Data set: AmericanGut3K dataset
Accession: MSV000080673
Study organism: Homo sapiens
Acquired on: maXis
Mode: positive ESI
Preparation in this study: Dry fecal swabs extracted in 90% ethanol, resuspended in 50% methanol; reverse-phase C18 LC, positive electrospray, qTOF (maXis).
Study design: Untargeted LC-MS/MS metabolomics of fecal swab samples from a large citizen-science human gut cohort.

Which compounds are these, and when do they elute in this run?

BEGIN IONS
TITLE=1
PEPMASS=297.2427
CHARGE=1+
81.0698 6 C6H9+
85.0989 5
91.0545 7 C7H7+
95.0826 6
109.1014 5 C8H13+
113.0586 9 C6H9O2+
113.0985 6
121.1017 5 C9H13+
123.1169 9 C9H15+
127.1085 9
134.9210 5
139.1124 11 C9H15O+
151.1418 5
153.1242 10
159.1189 7
163.1122 6 C11H15O+
167.1426 6 C11H19O+
183.1060 7
183.1410 5
219.0422 7
249.8600 6
251.2436 5
252.2359 5
261.2253 9
279.2323 100 C18H31O2+ loss of H2O
280.2371 11
281.1917 6
281.2421 16
END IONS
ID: The ion is C18H33O3+. tR 285 s.

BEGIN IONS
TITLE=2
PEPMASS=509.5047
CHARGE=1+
151.1530 1
178.9937 1
192.9006 1
225.2404 1
226.2142 4
227.2205 1
240.9252 2
253.2640 9 C16H33N2+
254.2477 45 C16H32NO+
255.2517 11
271.2724 20 C16H35N2O+
273.2778 2
281.2944 13 C18H37N2+
282.2804 42 C18H36NO+
283.2823 9
299.3040 11 C18H39N2O+
300.3059 4
310.3085 6 C20H40NO+
326.3786 1
327.3395 3
328.3512 2
349.8599 1
373.3062 1
506.3358 2
507.3322 1
507.4437 2
507.6725 1
509.5044 100 C32H65N2O2+ precursor
END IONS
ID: C32H65N2O2+; most likely C32H64N2O2 as [M+H]+. No structure assigned. Likely class: Fatty Acyls. tR 581 s.
Ranked candidates for C32H64N2O2 [M+H]+: N-[2-(tetradecanoylamino)ethyl]hexadecanamide, CCCCCCCCCCCCCCCC(=O)NCCNC(=O)CCCCCCCCCCCCC: 50%; not listed: 50%

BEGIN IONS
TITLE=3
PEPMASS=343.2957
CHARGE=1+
81.0717 5
86.0979 5
87.0453 5
101.0994 8
126.8685 8
159.1124 5 C7H15N2O2+
208.7833 6
212.0807 8
239.8574 4
240.1996 8
240.2314 100 C15H30NO+
241.2437 4
259.1765 5
267.1491 4
272.0931 5
274.9424 5
281.2074 4
286.2303 5
299.1456 5
318.0906 7
331.2116 10
333.2903 6
END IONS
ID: The ion is C19H39N2O3+. Likely class: Carboxylic acids and derivatives. tR 282 s.

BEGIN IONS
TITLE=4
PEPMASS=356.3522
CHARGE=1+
81.0668 8
85.0620 8
95.0855 8 C7H11+
98.0686 8
100.0750 8 C5H10NO+
109.0813 10
111.1172 8 C8H15+
125.1295 8
128.1057 8 C7H14NO+
130.0809 9
135.0829 8
148.0805 8
175.1070 8
183.1724 8
184.1592 9
212.2359 8 C14H30N+
223.2469 9
254.2513 7
295.2834 17
321.3159 15 C22H41O+ loss of H2O + NH3
330.9192 9
331.3010 18
332.3070 18
333.3280 10
338.3419 100 C22H44NO+ loss of H2O
339.3418 23
349.3150 7
354.3164 23
END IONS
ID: The ion is C22H46NO2+. tR 423 s.

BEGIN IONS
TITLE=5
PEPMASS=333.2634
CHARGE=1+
81.0702 10 C6H9+
95.0857 9 C7H11+
121.1005 8 C9H13+
123.1169 7 C9H15+
127.0804 5
127.1116 8 C8H15O+
133.1005 4 C10H13+
135.1170 11 C10H15+
137.1333 4
139.1130 5
147.1144 5
153.1256 5
165.1265 5 C11H17O+
169.1198 9
183.1351 10
185.1175 4
187.1349 13
199.1305 5
201.1492 6 C11H21O3+
203.1325 5
251.2325 4
261.2210 10 C18H29O+ loss of H8O4
262.2227 3
279.1736 3
279.2316 100 C18H31O2+ loss of 3 H2O
280.2346 12
297.2464 15
298.2484 6
END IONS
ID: C18H37O5+; most likely C18H36O5 as [M+H]+. No structure assigned. Likely class: Fatty Acyls. tR 285 s.
Ranked candidates for C18H36O5 [M+H]+: 10,11,12-trihydroxyoctadecanoic acid, CCCCCCC(O)C(O)C(O)CCCCCCCCC(=O)O: 9%; 9,11,12-trihydroxyoctadecanoic acid, CCCCCCC(O)C(O)CC(O)CCCCCCCC(=O)O: 4%; 9,10,12-trihydroxyoctadecanoic acid, CCCCCCC(O)CC(O)C(O)CCCCCCCC(=O)O: 4%; Isophloionolic acid, O=C(O)CCCCCCCC(O)C(O)CCCCCCCCO: 3%; not listed: 80%

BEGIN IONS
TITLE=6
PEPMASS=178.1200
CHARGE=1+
89.0586 2
91.0551 3 C7H7+ loss of C4H9NO
119.0491 18 C8H7O+ loss of C3H9N
135.9436 3
152.9538 3
154.9450 4
155.9719 3
159.0471 3
178.1224 100 C11H16NO+ precursor
END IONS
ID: The ion is C11H16NO+. tR 110 s.
